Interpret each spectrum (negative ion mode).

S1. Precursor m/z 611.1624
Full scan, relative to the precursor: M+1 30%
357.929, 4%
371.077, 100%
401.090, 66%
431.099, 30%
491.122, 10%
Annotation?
Likely formula C27H32O16 ([M-H]-, ion C27H31O16-). Confidence 0.96. tR 199 s. Collision energy 30.
Possible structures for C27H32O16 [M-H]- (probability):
  Hydroxysafflor Yellow A, O=C1C(=C(O)C=Cc2ccc(O)cc2)C(O)=C(C2OC(CO)C(O)C(O)C2O)C(=O)C1(O)C1OC(CO)C(O)C(O)C1O (0.05)
  O=C(CC(=O)c1c(O)c(C2OC(CO)C(O)C(O)C2O)c(O)c(C2OC(CO)C(O)C(O)C2O)c1O)c1ccc(O)cc1 (0.04)
  O=C1CC(O)(c2ccc(O)cc2)Oc2c1c(O)c(C1OC(CO)C(O)C(O)C1O)c(O)c2C1OC(CO)C(O)C(O)C1O (0.04)
  O=C1CC(c2ccc(O)c(O)c2)Oc2c1c(O)c(C1OC(CO)C(O)C(O)C1O)c(O)c2C1OC(CO)C(O)C(O)C1O (in silico) (0.03)
  not listed (0.84)
Peak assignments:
  371.077: C19H15O8-
  431.099: C21H19O10-

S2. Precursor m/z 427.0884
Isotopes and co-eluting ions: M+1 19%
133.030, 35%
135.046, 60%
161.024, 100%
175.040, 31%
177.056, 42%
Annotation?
Likely formula C18H20O12 ([M-H]-, ion C18H19O12-). Confidence 0.86. tR 201 s. Collision energy 30.
Possible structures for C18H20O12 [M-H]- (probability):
  O=C(O)CC(=O)OCC1OC(OC(=O)C=Cc2ccc(O)c(O)c2)C(O)C(O)C1O (in silico) (0.15)
  not listed (0.85)
Peak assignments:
  133.030: C8H5O2-
  135.046: C8H7O2-
  161.024: C9H5O3-
  175.040: C10H7O3-
  177.056: C10H9O3-

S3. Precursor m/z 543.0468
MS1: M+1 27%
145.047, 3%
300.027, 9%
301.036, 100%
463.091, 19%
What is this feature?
Likely formula C21H20O15S ([M-H]-, ion C21H19O15S-). Likely class: Flavonoids. Confidence 0.99. tR 206 s. Collision energy 30.
Peak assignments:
  301.036: C15H9O7-

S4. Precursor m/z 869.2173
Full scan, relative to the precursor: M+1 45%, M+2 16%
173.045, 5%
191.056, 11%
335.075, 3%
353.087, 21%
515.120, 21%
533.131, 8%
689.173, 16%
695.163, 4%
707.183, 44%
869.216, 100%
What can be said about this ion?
The ion is C41H41O21-. Confidence 0.91. tR 218 s. Collision energy 30.
Peak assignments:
  173.045: C7H9O5-
  191.056: C7H11O6-
  353.087: C16H17O9-
  515.120: C25H23O12-
  533.131: C25H25O13-
  689.173: C32H33O17-
  695.163: C34H31O16-
  707.183: C32H35O18-
  869.216: C41H41O21- (precursor)

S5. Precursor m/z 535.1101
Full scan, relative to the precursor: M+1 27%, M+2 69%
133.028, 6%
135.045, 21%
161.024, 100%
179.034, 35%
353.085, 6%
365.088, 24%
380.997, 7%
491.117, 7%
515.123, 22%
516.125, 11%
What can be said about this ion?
Likely formula C24H24O14 ([M-H]-, ion C24H23O14-). Likely class: Cinnamic acids and derivatives. Confidence 0.96. tR 231 s. Collision energy 30.
Peak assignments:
  135.045: C8H7O2-
  161.024: C9H5O3-
  179.034: C9H7O4-
  365.088: C17H17O9-
  491.117: C23H23O12-

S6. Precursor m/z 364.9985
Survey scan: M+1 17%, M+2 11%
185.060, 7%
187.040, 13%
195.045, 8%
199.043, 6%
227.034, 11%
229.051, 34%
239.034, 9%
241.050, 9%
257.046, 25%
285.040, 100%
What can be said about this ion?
Likely formula C15H10O9S ([M-H]-, ion C15H9O9S-). Likely class: Flavonoids. Confidence 0.98. tR 235 s. Collision energy 30.
Possible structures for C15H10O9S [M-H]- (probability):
  Kaempferol 3-O-sulfate, O=c1c(OS(=O)(=O)O)c(-c2ccc(O)cc2)oc2cc(O)cc(O)c12 (0.18)
  O=c1c(O)c(-c2ccc(O)cc2)oc2cc(O)cc(OS(=O)(=O)O)c12 (in silico) (0.03)
  not listed (0.79)
Peak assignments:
  185.060: C12H9O2-
  187.040: C11H7O3-
  195.045: C13H7O2-
  227.034: C13H7O4-
  229.051: C13H9O4-
  241.050: C14H9O4-
  257.046: C14H9O5-
  285.040: C15H9O6-

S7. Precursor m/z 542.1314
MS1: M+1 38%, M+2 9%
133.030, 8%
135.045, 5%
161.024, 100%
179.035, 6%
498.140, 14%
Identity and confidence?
Likely formula C26H25NO12 ([M-H]-, ion C26H24NO12-). Likely class: Organooxygen compounds. Confidence 0.99. tR 237 s. Collision energy 30.
Possible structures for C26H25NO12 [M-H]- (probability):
  N#CC(OC1OC(COC(=O)CC(=O)O)C(O)C(O)C1OC(=O)C=Cc1ccc(O)c(O)c1)c1ccccc1 (in silico) (0.11)
  N#CC(OC1OC(COC(=O)CC(=O)O)C(O)C(OC(=O)C=Cc2ccc(O)c(O)c2)C1O)c1ccccc1 (in silico) (0.08)
  not listed (0.81)
Peak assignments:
  133.030: C8H5O2-
  135.045: C8H7O2-
  161.024: C9H5O3-
  179.035: C9H7O4-
  498.140: C25H24NO10-

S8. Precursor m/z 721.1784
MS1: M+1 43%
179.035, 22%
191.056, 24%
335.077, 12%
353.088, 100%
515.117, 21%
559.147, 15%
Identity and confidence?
Likely formula C36H34O16 ([M-H]-, ion C36H33O16-). Likely class: Organooxygen compounds. Confidence 0.92. tR 238 s. Collision energy 30.
Peak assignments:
  179.035: C9H7O4-
  191.056: C7H11O6-
  335.077: C16H15O8-
  353.088: C16H17O9-
  515.117: C25H23O12-
  559.147: C27H27O13-

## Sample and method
Organism or sample type: Ipomoea batatas
Instrument: Shimadzu LCMS-9030
Study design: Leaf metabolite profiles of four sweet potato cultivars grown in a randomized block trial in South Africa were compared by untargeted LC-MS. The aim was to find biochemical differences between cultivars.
Material: leaves
Strain: Blesbok
Extract: 80% methanol
Method: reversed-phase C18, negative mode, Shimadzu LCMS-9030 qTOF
Sample metadata: sample source: leaves Biological Replication
Title: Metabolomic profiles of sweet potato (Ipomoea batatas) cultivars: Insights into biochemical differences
